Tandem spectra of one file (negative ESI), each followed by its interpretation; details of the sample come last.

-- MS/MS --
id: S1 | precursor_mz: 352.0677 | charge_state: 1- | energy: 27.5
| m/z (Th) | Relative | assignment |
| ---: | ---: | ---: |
| 59.0138 | 140 | C2H3O2- |
| 61.9884 | 1000 |  |
| 71.0138 | 53 | C3H3O2- |
| 85.0297 | 117 | C4H5O2- |
| 101.0607 | 116 | C5H9O2- |
| 102.0644 | 40 |  |
| 135.0453 | 68 | C8H7O2- |
| 173.0456 | 81 | C7H9O5- |
| 179.0349 | 39 |  |
| 191.0567 | 70 |  |
Precursor ion composition C15H14NO9-; no structure assigned.

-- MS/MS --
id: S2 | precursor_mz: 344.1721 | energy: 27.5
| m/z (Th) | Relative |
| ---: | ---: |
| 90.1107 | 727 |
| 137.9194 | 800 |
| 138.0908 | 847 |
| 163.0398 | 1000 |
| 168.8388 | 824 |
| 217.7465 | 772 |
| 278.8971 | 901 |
No annotation.

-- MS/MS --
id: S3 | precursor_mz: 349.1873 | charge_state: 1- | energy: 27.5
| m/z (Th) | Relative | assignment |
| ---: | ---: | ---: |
| 59.0139 | 1000 | C2H3O2- |
| 71.0139 | 725 | C3H3O2- |
| 85.0295 | 218 | C4H5O2- |
| 89.0245 | 487 | C3H5O3- |
| 101.0245 | 429 | C4H5O3- |
| 113.0246 | 305 | C5H5O3- |
| 119.0352 | 205 | C4H7O4- |
| 161.0457 | 231 | C6H9O5- |
| 187.1342 | 132 | C10H19O3- |
| 349.1870 | 239 | C16H29O8- precursor |
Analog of 2-(6-hydroxy-2,6-dimethylocta-2,7-dienoxy)-6-(hydroxymethyl)oxane-3,4,5-triol (C=CC(C)(O)CCC=C(C)COC1OC(CO)C(O)C(O)C1O); mass difference +18.0106, +H2O. 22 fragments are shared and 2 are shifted. Ion formula C16H29O8-. Reads as water added: a hydrated form, or a less dehydrated ion of the same compound.

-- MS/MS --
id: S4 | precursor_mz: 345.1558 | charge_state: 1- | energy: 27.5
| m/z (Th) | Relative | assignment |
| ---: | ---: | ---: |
| 59.0139 | 909 | C2H3O2- |
| 71.0139 | 423 | C3H3O2- |
| 89.0245 | 371 | C3H5O3- |
| 101.0246 | 259 | C4H5O3- |
| 119.0504 | 211 | C8H7O- |
| 121.1024 | 489 | C9H13- |
| 135.0454 | 364 | C8H7O2- |
| 165.0922 | 779 | C10H13O2- |
| 183.1028 | 456 | C10H15O3- |
| 345.1549 | 1000 | C16H25O8- precursor |
Ion C16H25O8-, likely [M-H]- of C16H26O8; structure open.

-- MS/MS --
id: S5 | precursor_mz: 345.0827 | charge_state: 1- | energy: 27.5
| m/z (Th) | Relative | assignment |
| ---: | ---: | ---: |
| 59.0138 | 123 | C2H3O2- |
| 71.0140 | 62 | C3H3O2- |
| 124.0167 | 310 | C6H4O3-• |
| 139.0403 | 141 | C7H7O3- |
| 168.0065 | 393 | C7H4O5-• |
| 169.0137 | 60 | C7H5O5- |
| 183.0300 | 1000 | C8H7O5- |
| 184.0331 | 45 |  |
| 313.0580 | 50 | C13H13O9- |
| 345.0830 | 111 | C14H17O10- precursor |
Ion C14H17O10-, likely [M-H]- of C14H18O10; structure open. Likely class: Tannins.

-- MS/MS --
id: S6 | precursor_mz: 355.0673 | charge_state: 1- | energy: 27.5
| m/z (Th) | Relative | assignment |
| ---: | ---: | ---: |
| 57.0345 | 140 |  |
| 59.0139 | 118 | C2H3O2- |
| 71.0139 | 65 | C3H3O2- |
| 85.0296 | 1000 | C4H5O2- |
| 105.0381 | 70 |  |
| 113.0247 | 46 |  |
| 129.0196 | 72 |  |
| 147.0303 | 60 | C5H7O5- |
| 191.0199 | 180 | C6H7O7- |
| 209.0304 | 267 | C6H9O8- |
[M-H]- of C15H16O10. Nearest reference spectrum Coumaroyl + C6H9O8, O=C(C=Cc1ccc(O)cc1)OC(C(=O)O)C(O)C(O)C(O)C(=O)O; the fit is partial, so an isomer is as likely. (Organic oxygen compounds > Organooxygen compounds).

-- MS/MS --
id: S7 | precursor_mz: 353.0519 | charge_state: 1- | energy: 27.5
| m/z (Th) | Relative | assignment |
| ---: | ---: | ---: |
| 83.0139 | 172 | C4H3O2- |
| 109.0298 | 291 | C6H5O2- |
| 125.0246 | 266 | C6H5O3- |
| 151.0040 | 556 |  |
| 153.0196 | 472 | C7H5O4- |
| 165.0194 | 228 | C8H5O4- |
| 178.9989 | 378 |  |
| 181.0145 | 369 | C8H5O5- |
| 273.0410 | 278 | C14H9O6- |
| 317.0305 | 1000 | C15H9O8- |
Ion C15H13O10-, likely [M-H]- of C15H14O10; structure open.

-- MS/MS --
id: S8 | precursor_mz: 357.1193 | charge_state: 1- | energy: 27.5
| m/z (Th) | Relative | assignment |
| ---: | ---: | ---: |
| 123.0454 | 695 | C7H7O2- |
| 150.0327 | 53 |  |
| 151.0401 | 194 | C8H7O3- |
| 153.0559 | 689 | C8H9O3- |
| 162.0325 | 267 | C9H6O3-• |
| 177.0560 | 58 | C10H9O3- |
| 179.0350 | 49 | C9H7O4- |
| 180.0430 | 707 | C9H8O4-• |
| 195.0664 | 1000 | C10H11O4- |
| 196.0698 | 62 |  |
Ion C16H21O9-, likely [M-H]- of C16H22O9; structure open.

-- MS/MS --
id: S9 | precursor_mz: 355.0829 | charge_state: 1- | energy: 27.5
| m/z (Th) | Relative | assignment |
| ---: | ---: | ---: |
| 119.0504 | 177 | C8H7O- |
| 121.0297 | 1000 | C7H5O2- |
| 122.0334 | 36 |  |
| 162.0324 | 28 |  |
| 163.0402 | 135 | C9H7O3- |
| 181.0667 | 35 |  |
| 311.0931 | 943 | C18H15O5- |
| 312.0956 | 121 |  |
| 329.2041 | 24 |  |
| 355.0832 | 390 | C19H15O7- precursor |
Ion C19H15O7-, likely [M-H]- of C19H16O7; structure open.
Structure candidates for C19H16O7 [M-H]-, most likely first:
- 4-[2-(4-acetylbenzoyl)oxyethoxycarbonyl]benzoic acid, CC(=O)c1ccc(C(=O)OCCOC(=O)c2ccc(C(=O)O)cc2)cc1 28%
- none of these 72%

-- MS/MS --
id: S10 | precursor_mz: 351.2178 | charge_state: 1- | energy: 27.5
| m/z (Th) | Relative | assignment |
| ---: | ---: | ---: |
| 59.0138 | 1000 | C2H3O2- |
| 96.9600 | 66 |  |
| 165.1284 | 67 | C11H17O- |
| 225.1495 | 227 | C13H21O3- |
| 247.2074 | 106 | C17H27O- |
| 277.1803 | 98 | C17H25O3- |
| 291.1968 | 855 | C18H27O3- |
| 309.2071 | 556 | C18H29O4- |
| 333.2072 | 356 | C20H29O4- |
| 351.2195 | 220 | C20H31O5- precursor |
Composition C20H31O5-; not identified further.

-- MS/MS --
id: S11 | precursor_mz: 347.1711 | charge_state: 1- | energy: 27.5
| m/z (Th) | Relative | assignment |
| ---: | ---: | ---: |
| 59.0139 | 1000 | C2H3O2- |
| 71.0139 | 629 | C3H3O2- |
| 73.0296 | 59 | C3H5O2- |
| 85.0296 | 150 | C4H5O2- |
| 89.0245 | 634 | C3H5O3- |
| 101.0245 | 307 | C4H5O3- |
| 113.0247 | 224 | C5H5O3- |
| 119.0352 | 213 | C4H7O4- |
| 161.0456 | 90 | C6H9O5- |
| 347.1708 | 79 | C16H27O8- precursor |
Ion C16H27O8-, likely [M-H]- of C16H28O8; structure open.

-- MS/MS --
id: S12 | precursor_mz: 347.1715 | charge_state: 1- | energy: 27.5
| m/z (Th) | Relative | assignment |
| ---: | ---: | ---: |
| 59.0139 | 780 | C2H3O2- |
| 71.0139 | 366 | C3H3O2- |
| 85.0296 | 83 | C4H5O2- |
| 89.0245 | 368 | C3H5O3- |
| 101.0245 | 272 | C4H5O3- |
| 113.0246 | 156 | C5H5O3- |
| 119.0351 | 192 | C4H7O4- |
| 167.1078 | 479 | C10H15O2- |
| 185.1185 | 115 |  |
| 347.1713 | 1000 | C16H27O8- precursor |
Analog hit: a known compound | CC1=C(COC2OC(CO)C(O)C(O)C2O)C(C(CO)C(=O)O)CC1 | [M-H]- | delta -13.9793 | +H2 -O. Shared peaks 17, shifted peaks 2. Ion C16H27O8-, neutral C16H28O8. Probably a carbonyl reduced to CH2; the site is not known. Treat the relationship as a lead only.

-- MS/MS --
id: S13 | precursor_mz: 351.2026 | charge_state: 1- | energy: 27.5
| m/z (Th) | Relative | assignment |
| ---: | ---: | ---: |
| 59.0139 | 1000 | C2H3O2- |
| 71.0139 | 892 | C3H3O2- |
| 73.0295 | 222 | C3H5O2- |
| 85.0296 | 363 | C4H5O2- |
| 89.0246 | 456 | C3H5O3- |
| 101.0245 | 740 | C4H5O3- |
| 113.0247 | 443 | C5H5O3- |
| 119.0352 | 226 | C4H7O4- |
| 161.0459 | 320 | C6H9O5- |
| 351.2025 | 535 | C16H31O8- precursor |
Composition C16H31O8-; not identified further.

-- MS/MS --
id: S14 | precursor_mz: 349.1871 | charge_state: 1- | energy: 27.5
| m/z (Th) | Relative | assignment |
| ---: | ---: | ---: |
| 59.0139 | 1000 | C2H3O2- |
| 71.0138 | 34 |  |
| 73.0297 | 11 |  |
| 85.0295 | 12 |  |
| 101.0249 | 12 |  |
| 113.0247 | 13 |  |
| 161.0462 | 17 |  |
| 289.1669 | 17 |  |
Ion C16H29O8-, likely [M-H]- of C16H30O8; structure open. Likely class: Fatty Acyls.

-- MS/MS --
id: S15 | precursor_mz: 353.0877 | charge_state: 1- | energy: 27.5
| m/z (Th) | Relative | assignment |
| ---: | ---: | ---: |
| 59.0139 | 517 | C2H3O2- |
| 71.0140 | 59 | C3H3O2- |
| 85.0296 | 109 | C4H5O2- |
| 93.0347 | 38 | C6H5O- |
| 135.0455 | 48 | C8H7O2- |
| 191.0360 | 95 |  |
| 191.0562 | 1000 | C7H11O6- |
| 192.0597 | 39 |  |
| 239.0148 | 32 |  |
| 261.0981 | 36 |  |
Formula C16H18O9, ion [M-H]-. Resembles Chlorogenic Acid (O=C(O)C1(O)CC(O)C(O)C(OC(=O)C=Cc2ccc(O)c(O)c2)C1) but not peak for peak; possibly an isomer. Ambiguous: 1-Caffeoylquinic acid (O=C(C=Cc1ccc(O)c(O)c1)OC1(C(=O)O)CC(O)C(O)C(O)C1) fits too. Belongs to Organic oxygen compounds / Organooxygen compounds.

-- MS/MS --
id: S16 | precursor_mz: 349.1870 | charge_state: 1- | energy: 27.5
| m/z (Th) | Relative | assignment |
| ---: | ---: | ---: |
| 59.0138 | 1000 | C2H3O2- |
| 71.0139 | 730 | C3H3O2- |
| 85.0296 | 214 | C4H5O2- |
| 89.0245 | 508 | C3H5O3- |
| 101.0246 | 462 | C4H5O3- |
| 113.0246 | 307 | C5H5O3- |
| 119.0352 | 270 | C4H7O4- |
| 121.0297 | 417 |  |
| 217.0870 | 217 |  |
| 349.1868 | 372 | C16H29O8- precursor |
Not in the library, but it fragments like 2-(6-hydroxy-2,6-dimethylocta-2,7-dienoxy)-6-(hydroxymethyl)oxane-3,4,5-triol (C=CC(C)(O)CCC=C(C)COC1OC(CO)C(O)C(O)C1O) offset by +18.0106 = +H2O. (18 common, 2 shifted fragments) Ion formula C16H29O8-. Likely change: water added: a hydrated form, or a less dehydrated ion of the same compound. The formula is firmer than the structure.

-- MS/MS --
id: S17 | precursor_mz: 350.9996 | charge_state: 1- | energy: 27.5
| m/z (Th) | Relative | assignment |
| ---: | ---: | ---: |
| 119.0505 | 121 |  |
| 145.0296 | 133 |  |
| 147.0447 | 151 |  |
| 175.0405 | 407 |  |
| 191.0352 | 483 |  |
| 219.0302 | 1000 | C11H7O5- |
| 239.0564 | 256 |  |
| 261.0368 | 148 |  |
| 263.0198 | 360 | C12H7O7- |
| 307.0099 | 470 | C13H7O9- |
Ion C14H7O11-, likely [M-H]- of C14H8O11; structure open.

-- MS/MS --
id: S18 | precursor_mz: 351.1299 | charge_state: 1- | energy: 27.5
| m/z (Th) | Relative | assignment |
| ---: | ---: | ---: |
| 59.0138 | 1000 | C2H3O2- |
| 71.0139 | 123 | C3H3O2- |
| 85.0297 | 55 | C4H5O2- |
| 101.0248 | 62 | C4H5O3- |
| 113.0246 | 65 | C5H5O3- |
| 127.0766 | 65 | C7H11O2- |
| 161.0457 | 121 | C6H9O5- |
| 171.0665 | 57 | C8H11O4- |
| 192.9590 | 72 |  |
| 351.1291 | 50 | C14H23O10- precursor |
Ion C14H23O10-, likely [M-H]- of C14H24O10; structure open.

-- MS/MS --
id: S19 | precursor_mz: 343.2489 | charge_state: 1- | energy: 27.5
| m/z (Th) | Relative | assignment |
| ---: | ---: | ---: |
| 59.0138 | 22 | C2H3O2- |
| 69.0344 | 21 | C4H5O- |
| 99.0818 | 98 | C6H11O- |
| 171.1029 | 222 | C9H15O3- |
| 193.1235 | 166 |  |
| 211.1342 | 35 | C12H19O3- |
| 225.1498 | 214 | C13H21O3- |
| 243.1601 | 78 | C13H23O4- |
| 293.2126 | 33 | C18H29O3- |
| 343.2491 | 1000 | C19H35O5- precursor |
Ion C19H35O5-, likely [M-H]- of C19H36O5; structure open. Likely class: Fatty Acyls.
Structure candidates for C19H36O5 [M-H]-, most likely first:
- 9,13-dihydroxy-12-methoxyoctadec-10-enoic acid, CCCCCC(O)C(C=CC(O)CCCCCCCC(=O)O)OC 30%
- 9,13-dihydroxy-10-methoxyoctadec-11-enoic acid, CCCCCC(O)C=CC(OC)C(O)CCCCCCCC(=O)O 5%
- 12,13-dihydroxy-11-methoxy-9-octadecenoic acid, CCCCCC(O)C(O)C(C=CCCCCCCCC(=O)O)OC 4%
- none of these 61%

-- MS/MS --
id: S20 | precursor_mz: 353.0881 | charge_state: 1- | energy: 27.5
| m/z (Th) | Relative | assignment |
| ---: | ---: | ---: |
| 59.0139 | 341 | C2H3O2- |
| 71.0140 | 26 | C3H3O2- |
| 85.0296 | 87 | C4H5O2- |
| 93.0347 | 36 | C6H5O- |
| 127.0403 | 21 | C6H7O3- |
| 135.0458 | 39 | C8H7O2- |
| 161.0247 | 24 | C9H5O3- |
| 179.0350 | 28 | C9H7O4- |
| 191.0563 | 1000 | C7H11O6- |
| 192.0603 | 49 |  |
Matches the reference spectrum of Chlorogenic Acid. Formula C16H18O9, ion [M-H]-, structure O=C(C=Cc1ccc(O)c(O)c1)OC1CC(O)(C(=O)O)CC(O)C1O. The isomer 1-Caffeoylquinic acid (O=C(C=Cc1ccc(O)c(O)c1)OC1(C(=O)O)CC(O)C(O)C(O)C1) fits about as well. Class: Organic oxygen compounds > Organooxygen compounds.

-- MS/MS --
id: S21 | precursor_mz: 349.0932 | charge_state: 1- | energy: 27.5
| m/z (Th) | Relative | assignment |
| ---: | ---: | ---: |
| 59.0139 | 200 | C2H3O2- |
| 87.0088 | 1000 | C3H3O3- |
| 149.0610 | 135 | C9H9O2- |
| 159.0454 | 81 | C10H7O2- |
| 173.0614 | 132 | C11H9O2- |
| 188.0481 | 297 | C11H8O3-• |
| 217.0871 | 331 | C13H13O3- |
| 227.0715 | 80 | C14H11O3- |
| 245.0821 | 90 | C14H13O4- |
| 349.0932 | 333 | C17H17O8- precursor |
Ion C17H17O8-, likely [M-H]- of C17H18O8; structure open.

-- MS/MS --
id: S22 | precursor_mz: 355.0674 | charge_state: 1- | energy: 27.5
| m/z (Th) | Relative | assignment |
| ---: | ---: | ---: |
| 80.0269 | 57 |  |
| 107.0140 | 31 |  |
| 108.0219 | 174 | C6H4O2-• |
| 134.0377 | 77 | C8H6O2-• |
| 136.0168 | 364 | C7H4O3-• |
| 151.0038 | 74 |  |
| 192.0066 | 715 |  |
| 193.0140 | 182 | C9H5O5- |
| 193.0507 | 78 | C10H9O4- |
| 355.0673 | 1000 | C15H15O10- precursor |
Ion C15H15O10-, likely [M-H]- of C15H16O10; structure open.
Structure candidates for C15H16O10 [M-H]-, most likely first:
- O=c1c(OC2OC(CO)C(O)C(O)C2O)coc2cc(O)cc(O)c12 42%
- none of these 58%

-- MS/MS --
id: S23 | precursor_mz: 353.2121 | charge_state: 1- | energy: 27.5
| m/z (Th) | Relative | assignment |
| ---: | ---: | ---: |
| 96.9602 | 65 |  |
| 163.1130 | 1000 | C11H15O- |
| 164.1162 | 54 |  |
| 177.0922 | 758 | C11H13O2- |
| 178.0956 | 45 |  |
| 353.2122 | 920 | C23H29O3- precursor |
Ion C23H29O3-, likely [M-H]- of C23H30O3; structure open. Likely class: Benzene and substituted derivatives.
Structure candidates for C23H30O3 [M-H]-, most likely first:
- Cc1cc(Cc2cc(C)cc(C(C)(C)C=O)c2O)c(O)c(C(C)(C)C)c1 (in silico) 10%
- Cc1cc(C(C)(C)C)cc(Cc2cc(C(C)(C)C)cc(C=O)c2O)c1O 9%
- Cc1cc(Cc2cc(C=O)cc(C(C)(C)C)c2O)c(O)c(C(C)(C)C)c1 (in silico) 4%
- bis(3-tert-butyl-2-hydroxy-5-methylphenyl)methanone, Cc1cc(C(=O)c2cc(C)cc(C(C)(C)C)c2O)c(O)c(C(C)(C)C)c1 3%
- none of these 74%

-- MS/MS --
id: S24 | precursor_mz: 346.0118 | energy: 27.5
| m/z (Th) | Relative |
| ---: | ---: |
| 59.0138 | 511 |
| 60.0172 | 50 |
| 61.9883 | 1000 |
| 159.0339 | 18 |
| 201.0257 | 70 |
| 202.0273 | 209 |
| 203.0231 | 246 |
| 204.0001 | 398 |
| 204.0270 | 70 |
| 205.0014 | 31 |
No confident match or formula.

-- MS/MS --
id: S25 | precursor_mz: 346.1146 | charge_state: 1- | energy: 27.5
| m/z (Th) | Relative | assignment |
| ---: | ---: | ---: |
| 59.0139 | 65 | C2H3O2- |
| 71.0139 | 59 | C3H3O2- |
| 112.0406 | 315 | C5H6NO2- |
| 124.0406 | 80 | C6H6NO2- |
| 154.0510 | 70 | C7H8NO3- |
| 166.0511 | 1000 | C8H8NO3- |
| 182.0823 | 302 | C9H12NO3- |
| 184.0616 | 84 | C8H10NO4- |
| 226.0724 | 94 | C10H12NO5- |
| 346.1147 | 223 | C14H20NO9- precursor |
Ion C14H20NO9-, likely [M-H]- of C14H21NO9; structure open.

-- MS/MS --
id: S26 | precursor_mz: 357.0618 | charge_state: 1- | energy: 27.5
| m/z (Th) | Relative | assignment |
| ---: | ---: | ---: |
| 121.0297 | 1000 | C7H5O2- |
| 122.0332 | 41 |  |
| 136.0173 | 10 |  |
| 151.0406 | 13 |  |
| 165.0198 | 11 |  |
| 180.0585 | 13 |  |
| 181.0660 | 71 | C13H9O- |
| 225.0559 | 68 | C14H9O3- |
| 313.0723 | 82 | C17H13O6- |
| 357.0619 | 327 | C18H13O8- precursor |
Ion C18H13O8-, likely [M-H]- of C18H14O8; structure open.
Structure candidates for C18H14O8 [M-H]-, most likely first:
- 4-[2-(4-carboxybenzoyl)oxyethoxycarbonyl]benzoic acid, O=C(O)c1ccc(C(=O)OCCOC(=O)c2ccc(C(=O)O)cc2)cc1 30%
- 3-[2-(3-carboxybenzoyl)oxyethoxycarbonyl]benzoic acid, O=C(O)c1cccc(C(=O)OCCOC(=O)c2cccc(C(=O)O)c2)c1 5%
- none of these 65%

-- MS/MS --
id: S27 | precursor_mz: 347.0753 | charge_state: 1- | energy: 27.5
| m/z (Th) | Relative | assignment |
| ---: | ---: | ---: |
| 59.0139 | 784 | C2H3O2- |
| 71.0139 | 432 | C3H3O2- |
| 78.9592 | 954 | CClO2- |
| 89.0245 | 1000 | C3H5O3- |
| 99.0087 | 272 | C4H3O3- |
| 101.0246 | 401 | C4H5O3- |
| 133.0143 | 276 | C4H5O5- |
| 149.0459 | 929 | C5H9O5- |
| 191.0567 | 319 | C7H11O6- |
| 347.0764 | 849 | C11H20ClO10- precursor |
Ion C11H20ClO10-, likely [M+Cl]- of C11H20O10; structure open.
Structure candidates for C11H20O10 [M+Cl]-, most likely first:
- Vicianose, OC1COC(OCC2OC(O)C(O)C(O)C2O)C(O)C1O 30%
- sambubiose, OCC1OC(O)C(OC2OCC(O)C(O)C2O)C(O)C1O 6%
- beta-Xylf-(1->6)-Glcp, OCC1OC(OCC2OC(O)C(O)C(O)C2O)C(O)C1O 5%
- OCC1OC(OC2OCC(O)(CO)C2O)C(O)C(O)C1O 4%
- OCC1(O)COC(OCC2OC(O)C(O)C(O)C2O)C1O 4%
- none of these 51%

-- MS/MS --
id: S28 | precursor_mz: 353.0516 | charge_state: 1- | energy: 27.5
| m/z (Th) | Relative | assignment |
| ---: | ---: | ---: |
| 109.0296 | 220 | C6H5O2- |
| 125.0246 | 235 | C6H5O3- |
| 151.0039 | 420 |  |
| 153.0195 | 389 | C7H5O4- |
| 165.0194 | 204 | C8H5O4- |
| 178.9988 | 325 |  |
| 181.0145 | 328 | C8H5O5- |
| 195.0300 | 165 | C9H7O5- |
| 273.0405 | 262 | C14H9O6- |
| 317.0303 | 1000 | C15H9O8- |
Ion C15H13O10-, likely [M-H]- of C15H14O10; structure open.

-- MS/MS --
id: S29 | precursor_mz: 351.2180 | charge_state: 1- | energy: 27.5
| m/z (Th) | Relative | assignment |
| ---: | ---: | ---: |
| 57.0345 | 78 | C3H5O- |
| 59.0139 | 537 | C2H3O2- |
| 211.1346 | 105 | C12H19O3- |
| 247.2076 | 109 | C17H27O- |
| 291.1967 | 778 | C18H27O3- |
| 309.2073 | 1000 | C18H29O4- |
| 310.2106 | 97 |  |
| 333.2074 | 710 | C20H29O4- |
| 334.2109 | 82 |  |
| 351.2175 | 127 | C20H31O5- precursor |
Composition C20H31O5-; not identified further.

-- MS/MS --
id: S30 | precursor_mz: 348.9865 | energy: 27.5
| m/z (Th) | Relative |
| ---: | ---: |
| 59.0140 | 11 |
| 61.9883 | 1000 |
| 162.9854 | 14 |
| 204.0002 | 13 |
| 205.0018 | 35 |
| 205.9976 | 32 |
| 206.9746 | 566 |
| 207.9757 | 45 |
Not annotated.

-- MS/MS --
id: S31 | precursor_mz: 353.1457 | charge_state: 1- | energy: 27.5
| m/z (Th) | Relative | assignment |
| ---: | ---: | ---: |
| 59.0138 | 1000 | C2H3O2- |
| 60.0171 | 17 |  |
| 71.0138 | 63 | C3H3O2- |
| 85.0297 | 21 |  |
| 113.0245 | 18 |  |
| 117.0559 | 32 |  |
| 135.0454 | 21 |  |
| 191.0350 | 139 | C10H7O4- |
| 191.0555 | 35 |  |
| 261.0973 | 80 | C11H17O7- |
Composition C14H25O10-; not identified further.

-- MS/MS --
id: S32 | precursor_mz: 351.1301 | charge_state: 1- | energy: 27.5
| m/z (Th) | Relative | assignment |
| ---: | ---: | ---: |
| 59.0139 | 355 | C2H3O2- |
| 71.0139 | 227 | C3H3O2- |
| 75.0088 | 203 | C2H3O3- |
| 85.0296 | 260 | C4H5O2- |
| 87.0088 | 87 | C3H3O3- |
| 89.0245 | 81 | C3H5O3- |
| 99.0089 | 131 | C4H3O3- |
| 101.0609 | 1000 | C5H9O2- |
| 113.0246 | 326 | C5H5O3- |
| 351.1298 | 789 | C14H23O10- precursor |
Ion C14H23O10-, likely [M-H]- of C14H24O10; structure open.

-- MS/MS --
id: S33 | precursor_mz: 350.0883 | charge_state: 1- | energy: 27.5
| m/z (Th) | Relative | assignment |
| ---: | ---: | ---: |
| 59.0139 | 31 |  |
| 71.0139 | 10 |  |
| 144.0456 | 1000 | C9H6NO- |
| 145.0491 | 47 |  |
| 150.9481 | 15 |  |
| 153.0558 | 10 |  |
| 192.9588 | 96 |  |
Ion C16H16NO8-, likely [M-H]- of C16H17NO8; structure open.
Structure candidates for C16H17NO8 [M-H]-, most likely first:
- O=C(O)c1cc(OC2OC(CO)C(O)C(O)C2O)nc2ccccc12 (in silico) 7%
- O=C(O)c1nc2ccccc2cc1OC1OC(CO)C(O)C(O)C1O (in silico) 6%
- none of these 87%

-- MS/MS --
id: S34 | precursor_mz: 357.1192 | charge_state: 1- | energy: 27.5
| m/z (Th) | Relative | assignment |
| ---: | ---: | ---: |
| 59.0139 | 340 | C2H3O2- |
| 71.0138 | 222 | C3H3O2- |
| 75.0088 | 851 | C2H3O3- |
| 85.0295 | 149 | C4H5O2- |
| 101.0245 | 150 | C4H5O3- |
| 162.0324 | 215 | C9H6O3-• |
| 180.0430 | 562 | C9H8O4-• |
| 195.0664 | 1000 | C10H11O4- |
| 237.0616 | 401 | C8H13O8- |
| 357.1193 | 796 | C16H21O9- precursor |
Ion C16H21O9-, likely [M-H]- of C16H22O9; structure open.

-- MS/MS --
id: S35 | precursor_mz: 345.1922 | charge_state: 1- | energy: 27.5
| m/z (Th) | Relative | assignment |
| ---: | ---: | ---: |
| 59.0138 | 357 | C2H3O2- |
| 71.0139 | 1000 | C3H3O2- |
| 73.0295 | 361 | C3H5O2- |
| 83.0140 | 144 | C4H3O2- |
| 85.0296 | 479 | C4H5O2- |
| 89.0246 | 101 | C3H5O3- |
| 99.0089 | 126 | C4H3O3- |
| 101.0245 | 607 | C4H5O3- |
| 113.0246 | 391 | C5H5O3- |
| 161.0457 | 292 | C6H9O5- |
Ion C17H29O7-, likely [M-H]- of C17H30O7; structure open.

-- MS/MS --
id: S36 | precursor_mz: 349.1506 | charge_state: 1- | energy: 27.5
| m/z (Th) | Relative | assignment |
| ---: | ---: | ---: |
| 59.0138 | 1000 | C2H3O2- |
| 71.0139 | 31 |  |
| 87.0088 | 96 | C3H3O3- |
| 96.9602 | 23 |  |
| 125.0247 | 56 | C6H5O3- |
| 149.0247 | 23 |  |
| 188.0478 | 37 |  |
| 217.0866 | 26 |  |
| 305.1037 | 61 |  |
| 326.0514 | 26 |  |
Composition C15H25O9-; not identified further.

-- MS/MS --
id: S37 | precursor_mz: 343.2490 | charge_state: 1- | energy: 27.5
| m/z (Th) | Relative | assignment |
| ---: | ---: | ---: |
| 99.0817 | 36 | C6H11O- |
| 121.1025 | 60 | C9H13- |
| 137.0975 | 16 | C9H13O- |
| 139.1130 | 24 | C9H15O- |
| 171.1028 | 396 | C9H15O3- |
| 193.1236 | 70 |  |
| 225.1499 | 98 | C13H21O3- |
| 243.1599 | 36 | C13H23O4- |
| 293.2122 | 28 | C18H29O3- |
| 343.2491 | 1000 | C19H35O5- precursor |
Ion C19H35O5-, likely [M-H]- of C19H36O5; structure open. Likely class: Fatty Acyls.
Structure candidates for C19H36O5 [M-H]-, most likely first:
- 9,13-dihydroxy-10-methoxyoctadec-11-enoic acid, CCCCCC(O)C=CC(OC)C(O)CCCCCCCC(=O)O 30%
- 9,12-dihydroxy-13-methoxyoctadec-10-enoic acid, CCCCCC(OC)C(O)C=CC(O)CCCCCCCC(=O)O 6%
- 9,13-dihydroxy-12-methoxyoctadec-10-enoic acid, CCCCCC(O)C(C=CC(O)CCCCCCCC(=O)O)OC 5%
- none of these 59%

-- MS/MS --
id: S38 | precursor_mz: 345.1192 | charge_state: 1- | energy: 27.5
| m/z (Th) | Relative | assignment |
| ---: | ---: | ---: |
| 59.0139 | 205 | C2H3O2- |
| 71.0138 | 112 | C3H3O2- |
| 103.0554 | 185 | C8H7- |
| 106.0426 | 99 |  |
| 121.0661 | 249 | C8H9O- |
| 124.0168 | 338 | C6H4O3-• |
| 139.0402 | 103 | C7H7O3- |
| 165.0558 | 191 | C9H9O3- |
| 168.0066 | 447 | C7H4O5-• |
| 183.0300 | 1000 | C8H7O5- |
Composition C15H21O9-; not identified further.

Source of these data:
Species named by the depositors: Stachyurus yunnanensis
MS platform: Q Exactive
Data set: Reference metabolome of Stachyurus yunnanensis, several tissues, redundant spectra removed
